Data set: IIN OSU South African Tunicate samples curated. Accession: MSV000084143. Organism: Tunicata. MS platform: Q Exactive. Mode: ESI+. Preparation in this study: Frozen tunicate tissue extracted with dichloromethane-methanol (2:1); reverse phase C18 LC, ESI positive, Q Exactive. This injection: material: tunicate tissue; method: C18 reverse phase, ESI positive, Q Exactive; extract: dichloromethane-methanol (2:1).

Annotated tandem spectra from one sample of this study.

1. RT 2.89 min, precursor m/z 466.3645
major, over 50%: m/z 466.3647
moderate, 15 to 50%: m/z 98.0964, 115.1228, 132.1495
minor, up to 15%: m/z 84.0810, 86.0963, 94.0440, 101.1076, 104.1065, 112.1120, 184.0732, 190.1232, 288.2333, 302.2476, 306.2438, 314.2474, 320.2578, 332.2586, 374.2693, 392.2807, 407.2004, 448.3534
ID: Precursor ion composition C26H48N3O4+; no structure assigned.
Assigned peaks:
  84.0810: C5H10N+
  86.0963: C5H12N+
  98.0964: C6H12N+
  101.1076: C5H13N2+
  104.1065: C5H14NO+
  112.1120: C7H14N+
  115.1228: C6H15N2+
  132.1495: C6H18N3+
  184.0732: C9H12O4+•
  190.1232: C12H16NO+
  288.2333: C19H30NO+
  302.2476: C20H32NO+
  306.2438: C19H32NO2+
  320.2578: C20H34NO2+
  332.2586: C21H34NO2+
  374.2693: C23H36NO3+ (loss of C3H12N2O)
  392.2807: C23H38NO4+ (loss of C3H10N2)
  448.3534: C26H46N3O3+ (loss of H2O)
  466.3647: precursor

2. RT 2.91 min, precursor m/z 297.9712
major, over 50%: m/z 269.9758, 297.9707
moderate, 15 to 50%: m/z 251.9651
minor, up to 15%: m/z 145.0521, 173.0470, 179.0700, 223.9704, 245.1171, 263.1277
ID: Likely formula C11H8BrNO4 ([M+H]+, ion C11H9BrNO4+).
Candidates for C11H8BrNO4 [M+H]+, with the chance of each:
  5-bromo-8-methoxy-4-oxo-1H-quinoline-2-carboxylic acid, COc1ccc(Br)c2c(=O)cc(C(=O)O)[nH]c12 (0.33)
  8-bromo-5-methoxy-4-oxo-1H-quinoline-2-carboxylic acid, COc1ccc(Br)c2[nH]c(C(=O)O)cc(=O)c12 (0.13)
  6-bromo-4-hydroxy-8-methoxyquinoline-2-carboxylic acid, COc1cc(Br)cc2c(=O)cc(C(=O)O)[nH]c12 (0.09)
  8-bromo-6-methoxy-4-oxo-1H-quinoline-2-carboxylic acid, COc1cc(Br)c2[nH]c(C(=O)O)cc(=O)c2c1 (0.05)
  Cc1ccc(O)c2[nH]c(C(=O)O)c(Br)c(=O)c12 (0.04)
  none of these (0.36)
Assigned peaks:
  223.9704: C9H7BrNO+ (loss of C2H2O3)
  251.9651: C10H7BrNO2+ (loss of CH2O2)
  269.9758: C10H9BrNO3+ (loss of CO)
  297.9707: precursor

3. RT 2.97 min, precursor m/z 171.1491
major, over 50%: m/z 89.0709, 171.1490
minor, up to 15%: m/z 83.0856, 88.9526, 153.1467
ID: Likely formula C9H18N2O ([M+H]+, ion C9H19N2O+).
Candidates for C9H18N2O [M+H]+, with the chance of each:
  2-amino-N-cyclohexylpropanamide, CC(N)C(=O)NC1CCCCC1 (0.04)
  2-(methylamino)-N-(1-methylcyclopentyl)acetamide, CNCC(=O)NC1(C)CCCC1 (0.04)
  1-Cyclohexyl-3-ethylurea, CCNC(=O)NC1CCCCC1 (0.04)
  none of these (0.88)
Assigned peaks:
  83.0856: C6H11+ (loss of C3H8N2O)
  89.0709: C3H9N2O+ (loss of C6H10)
  171.1490: precursor

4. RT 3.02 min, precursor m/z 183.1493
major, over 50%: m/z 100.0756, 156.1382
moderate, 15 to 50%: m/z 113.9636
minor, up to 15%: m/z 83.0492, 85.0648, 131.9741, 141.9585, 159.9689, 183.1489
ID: Likely formula C10H18N2O ([M+H]+, ion C10H19N2O+).
Assigned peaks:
  83.0492: C5H7O+
  85.0648: C5H9O+ (loss of C5H10N2)
  100.0756: C5H10NO+ (loss of C5H9N)
  156.1382: C9H18NO+ (loss of HCN)
  183.1489: precursor

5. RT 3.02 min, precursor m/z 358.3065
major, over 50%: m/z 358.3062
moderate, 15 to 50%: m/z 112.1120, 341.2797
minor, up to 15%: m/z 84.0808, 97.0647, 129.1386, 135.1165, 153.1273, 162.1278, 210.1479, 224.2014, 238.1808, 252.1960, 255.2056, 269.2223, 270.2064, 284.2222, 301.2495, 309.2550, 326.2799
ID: Likely formula C19H39N3O3 ([M+H]+, ion C19H40N3O3+).
Candidates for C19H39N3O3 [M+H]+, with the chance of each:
  NCCCNCCCCNC(=O)CCCCCCCCCCC(=O)O (in silico) (0.13)
  NCCCCNCCCNC(=O)CCCCCCCCCCC(=O)O (in silico) (0.04)
  COC(=O)CCCCCCCCCC(=O)NCCCCNCCCN (in silico) (0.03)
  none of these (0.80)
Assigned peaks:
  84.0808: C5H10N+
  112.1120: C7H14N+
  129.1386: C7H17N2+
  135.1165: C10H15+
  153.1273: C10H17O+
  162.1278: C11H16N+
  224.2014: C14H26NO+
  255.2056: C14H27N2O2+
  269.2223: C15H29N2O2+ (loss of C4H11NO)
  284.2222: C16H30NO3+ (loss of C3H10N2)
  326.2799: C18H36N3O2+ (loss of CH4O)
  341.2797: C19H37N2O3+ (loss of NH3)
  358.3062: precursor

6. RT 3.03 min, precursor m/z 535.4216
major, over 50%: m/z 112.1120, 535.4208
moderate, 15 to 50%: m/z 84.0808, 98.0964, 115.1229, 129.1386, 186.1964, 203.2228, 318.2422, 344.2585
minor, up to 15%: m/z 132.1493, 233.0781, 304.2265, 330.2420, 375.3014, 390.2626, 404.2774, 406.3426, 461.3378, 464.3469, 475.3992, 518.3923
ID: The ion is C30H55N4O4+.
Assigned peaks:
  84.0808: C5H10N+
  98.0964: C6H12N+
  112.1120: C7H14N+
  115.1229: C6H15N2+
  129.1386: C7H17N2+
  132.1493: C6H18N3+
  186.1964: C10H24N3+
  203.2228: C10H27N4+
  304.2265: C19H30NO2+
  318.2422: C20H32NO2+
  330.2420: C21H32NO2+
  344.2585: C22H34NO2+
  375.3014: C23H39N2O2+
  390.2626: C23H36NO4+
  406.3426: C24H44N3O2+
  461.3378: C27H45N2O4+ (loss of C3H10N2)
  464.3469: C26H46N3O4+ (loss of C4H9N)
  475.3992: C28H51N4O2+ (loss of C2H4O2)
  518.3923: C30H52N3O4+ (loss of NH3)
  535.4208: precursor

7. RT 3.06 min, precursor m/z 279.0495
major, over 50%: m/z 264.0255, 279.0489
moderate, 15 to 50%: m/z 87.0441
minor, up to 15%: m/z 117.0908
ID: Not annotated.

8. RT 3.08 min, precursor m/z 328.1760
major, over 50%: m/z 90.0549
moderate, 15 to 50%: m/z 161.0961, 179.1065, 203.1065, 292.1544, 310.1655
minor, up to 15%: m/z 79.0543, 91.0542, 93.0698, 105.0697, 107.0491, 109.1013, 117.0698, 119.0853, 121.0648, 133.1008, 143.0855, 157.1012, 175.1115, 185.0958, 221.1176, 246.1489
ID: Best ion formula, uncertain: C16H26NO6+.
Assigned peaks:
  79.0543: C6H7+
  90.0549: C3H8NO2+
  91.0542: C7H7+
  93.0698: C7H9+
  105.0697: C8H9+
  107.0491: C7H7O+
  109.1013: C8H13+
  117.0698: C9H9+
  119.0853: C9H11+
  121.0648: C8H9O+
  133.1008: C10H13+
  143.0855: C11H11+
  157.1012: C12H13+
  161.0961: C11H13O+
  175.1115: C12H15O+
  179.1065: C11H15O2+
  185.0958: C13H13O+
  203.1065: C13H15O2+
  221.1176: C13H17O3+
  246.1489: C15H20NO2+ (loss of CH6O4)
  292.1544: C16H22NO4+ (loss of 2 H2O)
  310.1655: C16H24NO5+ (loss of H2O)

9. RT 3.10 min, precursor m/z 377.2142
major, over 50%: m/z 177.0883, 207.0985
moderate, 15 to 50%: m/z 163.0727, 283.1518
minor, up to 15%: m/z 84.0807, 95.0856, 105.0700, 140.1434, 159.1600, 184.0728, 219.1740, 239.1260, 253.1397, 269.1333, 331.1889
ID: Level 2: C14H28N6O6 | [M+H]+ | COCN(CO)c1nc(N(COC)COC)nc(N(COC)COC)n1.
Assigned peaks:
  95.0856: C7H11+
  105.0700: C8H9+
  163.0727: C6H7N6+
  177.0883: C7H9N6+
  239.1260: C11H17N3O3+•
  253.1397: C9H21N2O6+
  283.1518: C11H19N6O3+ (loss of C3H10O3)

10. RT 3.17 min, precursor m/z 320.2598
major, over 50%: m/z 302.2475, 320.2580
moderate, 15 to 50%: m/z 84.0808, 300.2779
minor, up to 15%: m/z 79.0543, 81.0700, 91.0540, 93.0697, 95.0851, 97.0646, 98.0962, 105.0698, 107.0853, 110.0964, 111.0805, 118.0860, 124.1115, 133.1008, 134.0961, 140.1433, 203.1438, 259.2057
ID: Best ion formula, uncertain: C20H34NO2+.
Assigned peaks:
  79.0543: C6H7+
  81.0700: C6H9+
  84.0808: C5H10N+
  91.0540: C7H7+
  93.0697: C7H9+
  95.0851: C7H11+
  97.0646: C6H9O+
  98.0962: C6H12N+
  105.0698: C8H9+
  107.0853: C8H11+
  110.0964: C7H12N+
  118.0860: C5H12NO2+
  124.1115: C8H14N+
  134.0961: C9H12N+
  140.1433: C9H18N+
  203.1438: C14H19O+
  259.2057: C18H27O+ (loss of C2H7NO)
  302.2475: C20H32NO+ (loss of H2O)
  320.2580: precursor

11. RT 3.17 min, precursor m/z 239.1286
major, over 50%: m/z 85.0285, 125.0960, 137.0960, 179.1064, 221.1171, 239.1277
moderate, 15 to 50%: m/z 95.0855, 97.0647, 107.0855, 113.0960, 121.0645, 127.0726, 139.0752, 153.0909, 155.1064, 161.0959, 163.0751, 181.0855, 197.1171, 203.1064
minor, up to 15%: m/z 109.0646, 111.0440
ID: Likely formula C13H18O4 ([M+H]+, ion C13H19O4+).
Assigned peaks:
  85.0285: C4H5O2+
  95.0855: C7H11+
  97.0647: C6H9O+
  107.0855: C8H11+
  109.0646: C7H9O+
  111.0440: C6H7O2+
  113.0960: C7H13O+
  121.0645: C8H9O+
  125.0960: C8H13O+
  137.0960: C9H13O+
  139.0752: C8H11O2+
  153.0909: C9H13O2+ (loss of C4H6O2)
  155.1064: C9H15O2+ (loss of C4H4O2)
  161.0959: C11H13O+ (loss of C2H6O3)
  163.0751: C10H11O2+ (loss of C3H8O2)
  179.1064: C11H15O2+ (loss of C2H4O2)
  181.0855: C10H13O3+ (loss of C3H6O)
  197.1171: C11H17O3+ (loss of C2H2O)
  203.1064: C13H15O2+ (loss of 2 H2O)
  221.1171: C13H17O3+ (loss of H2O)
  239.1277: precursor

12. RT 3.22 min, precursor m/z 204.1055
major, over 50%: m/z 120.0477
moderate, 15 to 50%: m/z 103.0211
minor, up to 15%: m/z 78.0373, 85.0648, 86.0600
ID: Likely formula C9H17NO2S ([M+H]+, ion C9H18NO2S+).
Candidates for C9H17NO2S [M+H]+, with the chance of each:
  CC(=O)CC(C)SCCNC(C)=O (in silico) (0.07)
  S-(2-acetamidoethyl) pentanethioate, CCCCC(=O)SCCNC(C)=O (in silico) (0.05)
  none of these (0.88)
Assigned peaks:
  78.0373: C2H8NS+
  85.0648: C5H9O+
  86.0600: C4H8NO+
  103.0211: C4H7OS+
  120.0477: C4H10NOS+ (loss of C5H8O)
